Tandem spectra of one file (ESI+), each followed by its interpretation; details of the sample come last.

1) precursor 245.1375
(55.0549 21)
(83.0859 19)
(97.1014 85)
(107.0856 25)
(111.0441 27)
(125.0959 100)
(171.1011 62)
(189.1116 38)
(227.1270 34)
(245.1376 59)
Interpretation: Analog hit: Azelaic acid | O=C(O)CCCCCCCC(=O)O | [M+H]+ | delta +56.0262 | +C3H4O. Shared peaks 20, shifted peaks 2. Likely C12H20O5, observed as [M+H]+. The scaffold is a hypothesis. Retention 7.7 min.
Assigned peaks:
- 55.0549 C4H7+
- 83.0859 C6H11+
- 97.1014 C7H13+
- 107.0856 C8H11+
- 111.0441 C6H7O2+
- 125.0959 C8H13O+
- 171.1011 C9H15O3+ (C3H6O2 lost)
- 189.1116 C9H17O4+ (C3H4O lost)
- 227.1270 C12H19O4+ (H2O lost)
- 245.1376 C12H21O5+ (precursor)

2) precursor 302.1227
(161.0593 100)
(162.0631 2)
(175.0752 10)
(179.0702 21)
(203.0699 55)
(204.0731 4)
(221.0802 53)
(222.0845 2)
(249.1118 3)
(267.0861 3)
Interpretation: Ion formula C13H20NO7+; adduct and structure open. Estimated probability 0.99. Retention 7.6 min.
Assigned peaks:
- 161.0593 C10H9O2+
- 175.0752 C11H11O2+
- 179.0702 C10H11O3+
- 203.0699 C12H11O3+ (CH9NO4 lost)
- 221.0802 C12H13O4+ (CH7NO3 lost)

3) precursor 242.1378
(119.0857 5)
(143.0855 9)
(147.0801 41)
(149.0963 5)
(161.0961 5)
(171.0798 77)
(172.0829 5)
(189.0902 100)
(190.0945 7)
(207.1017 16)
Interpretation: Ion formula C12H20NO4+; adduct and structure open. Estimated probability 1.00. Retention 7.5 min.
Assigned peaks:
- 119.0857 C9H11+
- 143.0855 C11H11+ (CH9NO4 lost)
- 147.0801 C10H11O+ (C2H9NO3 lost)
- 149.0963 C10H13O+ (C2H7NO3 lost)
- 161.0961 C11H13O+ (CH7NO3 lost)
- 171.0798 C12H11O+ (H9NO3 lost)
- 189.0902 C12H13O2+ (2 H2O + NH3 lost)
- 207.1017 C12H15O3+ (H2O + NH3 lost)

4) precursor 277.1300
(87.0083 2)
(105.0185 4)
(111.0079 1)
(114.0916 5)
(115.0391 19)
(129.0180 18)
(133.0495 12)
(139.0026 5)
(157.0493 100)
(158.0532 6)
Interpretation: Not annotated. Retention 6.2 min.

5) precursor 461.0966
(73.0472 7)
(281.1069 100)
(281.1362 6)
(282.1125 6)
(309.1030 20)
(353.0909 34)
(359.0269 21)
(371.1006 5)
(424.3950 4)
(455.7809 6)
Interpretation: Not annotated. Retention 3.4 min.

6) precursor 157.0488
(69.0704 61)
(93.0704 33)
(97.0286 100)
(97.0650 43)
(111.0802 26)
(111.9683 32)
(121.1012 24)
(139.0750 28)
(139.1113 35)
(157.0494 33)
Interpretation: Ion formula C7H9O4+; adduct and structure open. Estimated probability 0.95. Retention 2.8 min.
Assigned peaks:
- 69.0704 C5H9+ (C2O4 lost)
- 97.0286 C5H5O2+ (C2H4O2 lost)
- 157.0494 C7H9O4+ (precursor)

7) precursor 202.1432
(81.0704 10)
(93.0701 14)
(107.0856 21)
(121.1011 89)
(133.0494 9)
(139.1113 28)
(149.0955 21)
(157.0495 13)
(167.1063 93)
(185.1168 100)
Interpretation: C10H20NO3+; most likely C10H16O3 as [M+NH4]+. No structure assigned. Estimated probability 0.98. Retention 7.5 min.
Assigned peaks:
- 81.0704 C6H9+
- 93.0701 C7H9+
- 107.0856 C8H11+ (C2H9NO3 lost)
- 121.1011 C9H13+ (CH7NO3 lost)
- 139.1113 C9H15O+ (CH5NO2 lost)
- 149.0955 C10H13O+ (2 H2O + NH3 lost)
- 167.1063 C10H15O2+ (H2O + NH3 lost)
- 185.1168 C10H17O3+ (NH3 lost)

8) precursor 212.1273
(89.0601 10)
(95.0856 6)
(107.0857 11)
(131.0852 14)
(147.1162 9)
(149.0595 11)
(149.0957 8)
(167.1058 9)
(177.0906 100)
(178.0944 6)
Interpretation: Ion formula C11H18NO3+; adduct and structure open. Estimated probability 1.00. Retention 7.9 min.
Assigned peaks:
- 95.0856 C7H11+
- 107.0857 C8H11+
- 131.0852 C10H11+ (CH7NO3 lost)
- 149.0595 C9H9O2+ (C2H9NO lost)
- 149.0957 C10H13O+ (CH5NO2 lost)
- 167.1058 C10H15O2+ (CH3NO lost)
- 177.0906 C11H13O2+ (H2O + NH3 lost)

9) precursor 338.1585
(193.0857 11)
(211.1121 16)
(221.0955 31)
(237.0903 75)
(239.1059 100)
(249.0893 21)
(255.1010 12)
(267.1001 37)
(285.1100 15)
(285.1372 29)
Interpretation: Ion formula C17H24NO6+; adduct and structure open. Estimated probability 0.96. Retention 7.5 min.
Assigned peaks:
- 193.0857 C11H13O3+
- 211.1121 C15H15O+
- 221.0955 C16H13O+
- 237.0903 C16H13O2+
- 239.1059 C16H15O2+ (CH9NO4 lost)
- 255.1010 C16H15O3+ (CH9NO3 lost)
- 267.1001 C17H15O3+ (H9NO3 lost)
- 285.1372 C17H19NO3+•

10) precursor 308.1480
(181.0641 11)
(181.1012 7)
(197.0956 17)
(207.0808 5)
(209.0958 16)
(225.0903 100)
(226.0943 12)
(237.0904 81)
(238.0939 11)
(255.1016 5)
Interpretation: C16H22NO5+; most likely C16H18O5 as [M+NH4]+. No structure assigned. Estimated probability 0.98. Retention 7.7 min.
Assigned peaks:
- 181.0641 C13H9O+
- 181.1012 C14H13+
- 197.0956 C14H13O+
- 207.0808 C15H11O+
- 209.0958 C15H13O+ (CH9NO4 lost)
- 225.0903 C15H13O2+ (CH9NO3 lost)
- 237.0904 C16H13O2+ (H9NO3 lost)
- 255.1016 C16H15O3+ (2 H2O + NH3 lost)

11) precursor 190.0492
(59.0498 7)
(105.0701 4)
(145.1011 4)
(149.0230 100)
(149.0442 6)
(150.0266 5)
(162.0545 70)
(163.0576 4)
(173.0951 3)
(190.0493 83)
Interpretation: Ion formula C10H8NO3+; adduct and structure open. Estimated probability 0.99. Retention 7.8 min.
Assigned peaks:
- 149.0230 C8H5O3+ (C2H3N lost)
- 162.0545 C9H8NO2+ (CO lost)
- 190.0493 C10H8NO3+ (precursor)

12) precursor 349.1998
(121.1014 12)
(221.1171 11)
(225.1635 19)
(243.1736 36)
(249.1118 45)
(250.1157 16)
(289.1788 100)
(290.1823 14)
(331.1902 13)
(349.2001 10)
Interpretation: Ion formula C20H29O5+; adduct and structure open. Estimated probability 1.00. Retention 7.8 min.
Assigned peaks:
- 121.1014 C9H13+
- 221.1171 C13H17O3+
- 225.1635 C17H21+
- 243.1736 C17H23O+
- 249.1118 C14H17O4+
- 289.1788 C18H25O3+ (C2H4O2 lost)
- 331.1902 C20H27O4+ (H2O lost)
- 349.2001 C20H29O5+ (precursor)

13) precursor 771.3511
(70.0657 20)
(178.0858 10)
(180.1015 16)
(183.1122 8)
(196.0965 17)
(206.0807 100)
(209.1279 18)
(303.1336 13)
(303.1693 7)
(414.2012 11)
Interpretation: Not annotated. Retention 7.3 min.

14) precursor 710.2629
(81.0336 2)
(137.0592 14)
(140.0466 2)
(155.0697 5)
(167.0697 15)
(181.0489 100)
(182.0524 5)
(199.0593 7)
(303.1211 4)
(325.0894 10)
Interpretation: C33H44NO16+; most likely C33H40O16 as [M+NH4]+. No structure assigned. Estimated probability 0.99. Retention 7.6 min.
Assigned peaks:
- 137.0592 C8H9O2+
- 155.0697 C8H11O3+
- 167.0697 C9H11O3+
- 181.0489 C9H9O4+
- 199.0593 C9H11O5+
- 303.1211 C17H19O5+

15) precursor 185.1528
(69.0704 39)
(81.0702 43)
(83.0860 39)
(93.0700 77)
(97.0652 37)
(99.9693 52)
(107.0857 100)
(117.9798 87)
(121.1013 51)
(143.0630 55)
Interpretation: C11H21O2+; most likely C11H20O2 as [M+H]+. No structure assigned. Estimated probability 0.94. Retention 2.6 min.
Assigned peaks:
- 69.0704 C5H9+
- 81.0702 C6H9+
- 83.0860 C6H11+
- 93.0700 C7H9+ (C4H12O2 lost)
- 97.0652 C6H9O+ (C5H12O lost)
- 107.0857 C8H11+ (C3H10O2 lost)
- 121.1013 C9H13+ (C2H8O2 lost)

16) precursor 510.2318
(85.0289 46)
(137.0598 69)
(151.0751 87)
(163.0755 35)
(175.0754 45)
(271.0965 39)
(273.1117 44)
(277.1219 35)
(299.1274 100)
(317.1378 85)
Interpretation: Formula C25H32O10, ion [M+NH4]+. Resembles Massonianoside B (c1c(C2Oc3c(O)cc(CCCO)cc3C2CO)ccc(OC2OC(C)C(O)C(O)C2O)c1OC) but not peak for peak; possibly an isomer. Retention 7.5 min.
Assigned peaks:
- 85.0289 C4H5O2+
- 137.0598 C8H9O2+
- 151.0751 C9H11O2+
- 163.0755 C10H11O2+
- 175.0754 C11H11O2+
- 271.0965 C16H15O4+
- 273.1117 C16H17O4+
- 299.1274 C18H19O4+
- 317.1378 C18H21O5+

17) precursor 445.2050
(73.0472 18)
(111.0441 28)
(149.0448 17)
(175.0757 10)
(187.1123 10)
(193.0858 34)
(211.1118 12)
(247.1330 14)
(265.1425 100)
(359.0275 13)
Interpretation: Level 3: C21H32O10 | [M+H]+ | CC(C=CC1(O)C2(C)COC1(C)CC(OC1OC(CO)C(O)C(O)C1O)C2)=CC(=O)O or isomer. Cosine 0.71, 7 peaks. Retention 7.3 min.
Assigned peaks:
- 111.0441 C6H7O2+
- 187.1123 C13H15O+
- 193.0858 C11H13O3+
- 211.1118 C15H15O+
- 247.1330 C15H19O3+
- 265.1425 C15H21O4+

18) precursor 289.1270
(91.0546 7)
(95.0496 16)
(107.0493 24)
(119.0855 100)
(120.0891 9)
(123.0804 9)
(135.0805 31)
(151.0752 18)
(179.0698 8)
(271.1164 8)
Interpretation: C13H21O7+; most likely C13H20O7 as [M+H]+. No structure assigned. Estimated probability 0.75. Retention 7.1 min.
Possible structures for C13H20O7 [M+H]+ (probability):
- COC(=O)C1=C2CC(O)C(C)(O)C2C(OC)OC1OC, p=10%
- something else, p=90%
Assigned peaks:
- 91.0546 C7H7+
- 95.0496 C6H7O+
- 107.0493 C7H7O+
- 119.0855 C9H11+
- 123.0804 C8H11O+
- 135.0805 C9H11O+
- 151.0752 C9H11O2+
- 179.0698 C10H11O3+
- 271.1164 C13H19O6+ (H2O lost)

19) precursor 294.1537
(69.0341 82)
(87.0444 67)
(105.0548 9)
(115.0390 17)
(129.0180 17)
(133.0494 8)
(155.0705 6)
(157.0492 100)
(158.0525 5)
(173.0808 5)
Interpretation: C12H24NO7+; most likely C12H20O7 as [M+NH4]+. No structure assigned. Estimated probability 0.97. Retention 7.8 min.
Possible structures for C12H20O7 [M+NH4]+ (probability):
- 3R-[3R-(3R-Hydroxybutyryloxy)-butyryloxy)buteric acid, CC(O)CC(=O)OC(C)CC(=O)OC(C)CC(=O)O, p=36%
- 2-[3-(4-hydroxybutanoyloxy)butanoyloxy]butanoic acid, CCC(OC(=O)CC(C)OC(=O)CCCO)C(=O)O, p=11%
- CCOC(=O)COC(=O)CC(C)OC(=O)CC(C)O, p=4%
- something else, p=49%
Assigned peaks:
- 69.0341 C4H5O+
- 87.0444 C4H7O2+
- 105.0548 C4H9O3+
- 115.0390 C5H7O3+
- 129.0180 C5H5O4+
- 133.0494 C5H9O4+
- 155.0705 C8H11O3+
- 157.0492 C7H9O4+
- 173.0808 C8H13O4+

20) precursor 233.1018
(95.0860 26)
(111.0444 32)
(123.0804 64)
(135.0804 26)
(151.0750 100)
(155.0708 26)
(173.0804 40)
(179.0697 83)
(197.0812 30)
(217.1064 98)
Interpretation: C10H17O6+; most likely C10H16O6 as [M+H]+. No structure assigned. Estimated probability 0.92. Retention 7.3 min.
Assigned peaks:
- 95.0860 C7H11+
- 111.0444 C6H7O2+
- 123.0804 C8H11O+
- 135.0804 C9H11O+ (CH6O5 lost)
- 151.0750 C9H11O2+ (CH6O4 lost)
- 155.0708 C8H11O3+ (C2H6O3 lost)
- 173.0804 C8H13O4+ (C2H4O2 lost)
- 179.0697 C10H11O3+ (3 H2O lost)
- 197.0812 C10H13O4+ (2 H2O lost)

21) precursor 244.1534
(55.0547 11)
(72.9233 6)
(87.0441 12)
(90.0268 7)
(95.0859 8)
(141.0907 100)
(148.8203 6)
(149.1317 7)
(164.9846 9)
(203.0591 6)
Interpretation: C12H22NO4+; most likely C12H18O4 as [M+NH4]+. No structure assigned. Estimated probability 0.94. Retention 6.3 min.
Possible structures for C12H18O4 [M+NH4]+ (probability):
- 1,3-Butyleneglycol dimethacrylate, C=C(C)C(=O)OCCC(C)OC(=O)C(=C)C, p=20%
- Butane-1,4-diyl bis(2-methylprop-2-enoate), C=C(C)C(=O)OCCCCOC(=O)C(=C)C, p=17%
- something else, p=63%
Assigned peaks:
- 55.0547 C4H7+
- 87.0441 C4H7O2+
- 95.0859 C7H11+
- 141.0907 C8H13O2+
- 149.1317 C11H17+ (CH5NO4 lost)

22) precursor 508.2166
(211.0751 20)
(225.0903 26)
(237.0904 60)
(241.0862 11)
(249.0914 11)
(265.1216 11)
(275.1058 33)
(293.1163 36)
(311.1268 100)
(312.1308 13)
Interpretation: C25H34NO10+; most likely C25H30O10 as [M+NH4]+. No structure assigned. Estimated probability 0.99. Retention 7.7 min.
Assigned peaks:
- 211.0751 C14H11O2+
- 225.0903 C15H13O2+
- 237.0904 C16H13O2+
- 241.0862 C15H13O3+
- 249.0914 C17H13O2+
- 265.1216 C18H17O2+
- 275.1058 C19H15O2+
- 311.1268 C19H19O4+

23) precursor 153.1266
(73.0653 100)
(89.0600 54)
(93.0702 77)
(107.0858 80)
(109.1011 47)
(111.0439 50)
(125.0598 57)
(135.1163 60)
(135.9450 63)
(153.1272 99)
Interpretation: Best ion formula, uncertain: C10H17O+. Estimated probability 0.90. Retention 2.4 min.
Assigned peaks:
- 73.0653 C4H9O+ (C6H8 lost)
- 93.0702 C7H9+ (C3H8O lost)
- 107.0858 C8H11+ (C2H6O lost)
- 109.1011 C8H13+ (C2H4O lost)
- 135.1163 C10H15+ (H2O lost)
- 153.1272 C10H17O+ (precursor)

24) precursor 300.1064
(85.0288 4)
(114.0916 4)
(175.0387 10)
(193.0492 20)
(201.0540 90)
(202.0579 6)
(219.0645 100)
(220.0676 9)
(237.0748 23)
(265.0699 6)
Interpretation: C13H18NO7+; most likely C13H14O7 as [M+NH4]+. No structure assigned. Estimated probability 0.98. Retention 7.7 min.
Assigned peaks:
- 85.0288 C4H5O2+
- 175.0387 C10H7O3+
- 193.0492 C10H9O4+
- 201.0540 C12H9O3+ (CH9NO4 lost)
- 219.0645 C12H11O4+ (CH7NO3 lost)
- 237.0748 C12H13O5+ (CH5NO2 lost)
- 265.0699 C13H13O6+ (H2O + NH3 lost)

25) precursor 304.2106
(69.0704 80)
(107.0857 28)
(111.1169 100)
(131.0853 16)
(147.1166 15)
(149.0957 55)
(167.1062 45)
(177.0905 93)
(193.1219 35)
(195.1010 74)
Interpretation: C15H30NO5+; most likely C15H26O5 as [M+NH4]+. No structure assigned. Estimated probability 0.97. Retention 7.8 min.
Assigned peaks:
- 69.0704 C5H9+
- 107.0857 C8H11+
- 111.1169 C8H15+
- 131.0853 C10H11+
- 147.1166 C11H15+
- 149.0957 C10H13O+
- 167.1062 C10H15O2+
- 193.1219 C12H17O2+

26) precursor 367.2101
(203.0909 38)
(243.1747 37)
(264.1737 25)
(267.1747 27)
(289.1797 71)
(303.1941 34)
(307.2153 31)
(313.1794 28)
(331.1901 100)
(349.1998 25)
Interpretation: Ion formula C20H31O6+; adduct and structure open. Estimated probability 0.95. Retention 7.7 min.
Possible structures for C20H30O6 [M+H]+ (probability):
- C=C1C2CCC3C45COC(O)(C(O)C4C(C)(C)CCC5O)C3(C1O)C2O, p=11%
- something else, p=89%
Assigned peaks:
- 203.0909 C9H15O5+
- 243.1747 C17H23O+
- 267.1747 C19H23O+
- 289.1797 C18H25O3+ (C2H6O3 lost)
- 303.1941 C19H27O3+ (CH2O2 + H2O lost)
- 313.1794 C20H25O3+ (3 H2O lost)
- 331.1901 C20H27O4+ (2 H2O lost)
- 349.1998 C20H29O5+ (H2O lost)

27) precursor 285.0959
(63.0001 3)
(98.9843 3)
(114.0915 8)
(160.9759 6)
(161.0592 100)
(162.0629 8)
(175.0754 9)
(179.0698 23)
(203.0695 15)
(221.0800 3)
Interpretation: Ion formula C13H17O7+; adduct and structure open. Estimated probability 0.96. Retention 7.6 min.
Assigned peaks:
- 161.0592 C10H9O2+
- 175.0754 C11H11O2+
- 179.0698 C10H11O3+
- 203.0695 C12H11O3+ (CH6O4 lost)

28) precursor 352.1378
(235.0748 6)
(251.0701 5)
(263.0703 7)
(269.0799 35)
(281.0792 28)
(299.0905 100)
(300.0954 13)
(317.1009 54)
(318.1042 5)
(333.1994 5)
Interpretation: C17H22NO7+; most likely C17H18O7 as [M+NH4]+. No structure assigned. Estimated probability 0.97. Retention 7.9 min.
Possible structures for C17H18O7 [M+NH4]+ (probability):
- bis[4-hydroxy-3,5-bis(hydroxymethyl)phenyl]methanone, O=C(c1cc(CO)c(O)c(CO)c1)c1cc(CO)c(O)c(CO)c1, p=13%
- something else, p=87%
Assigned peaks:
- 235.0748 C16H11O2+
- 251.0701 C16H11O3+
- 263.0703 C17H11O3+ (H11NO4 lost)
- 269.0799 C16H13O4+ (CH9NO3 lost)
- 299.0905 C17H15O5+ (2 H2O + NH3 lost)
- 317.1009 C17H17O6+ (H2O + NH3 lost)

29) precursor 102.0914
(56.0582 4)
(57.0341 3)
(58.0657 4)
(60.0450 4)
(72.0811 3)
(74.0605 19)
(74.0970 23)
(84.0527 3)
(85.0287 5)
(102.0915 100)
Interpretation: Ion formula C5H12NO+; adduct and structure open. Estimated probability 1.00. Retention 2.5 min.
Assigned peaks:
- 57.0341 C3H5O+ (C2H7N lost)
- 58.0657 C3H8N+ (C2H4O lost)
- 60.0450 C2H6NO+ (C3H6 lost)
- 72.0811 C4H10N+ (CH2O lost)
- 74.0605 C3H8NO+ (C2H4 lost)
- 74.0970 C4H12N+ (CO lost)
- 102.0915 C5H12NO+ (precursor)

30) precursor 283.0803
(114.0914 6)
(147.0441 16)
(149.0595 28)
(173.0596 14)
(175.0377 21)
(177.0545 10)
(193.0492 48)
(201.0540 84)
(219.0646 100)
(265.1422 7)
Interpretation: C13H15O7+; most likely C13H14O7 as [M+H]+. No structure assigned. Estimated probability 0.91. Retention 7.7 min.
Assigned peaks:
- 147.0441 C9H7O2+
- 149.0595 C9H9O2+
- 173.0596 C11H9O2+
- 177.0545 C10H9O3+
- 193.0492 C10H9O4+ (C3H6O3 lost)
- 201.0540 C12H9O3+ (CH6O4 lost)
- 219.0646 C12H11O4+ (CH2O2 + H2O lost)

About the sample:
The study covers: Bacteria, Fungi
MS platform: Q Exactive Plus
Preparation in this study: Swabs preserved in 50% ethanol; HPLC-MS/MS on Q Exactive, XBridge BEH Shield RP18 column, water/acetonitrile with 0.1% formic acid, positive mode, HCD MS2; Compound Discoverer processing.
Material: building material coupon swab
Setting: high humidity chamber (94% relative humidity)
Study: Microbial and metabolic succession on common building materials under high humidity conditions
Keywords: metabolomics, built environment
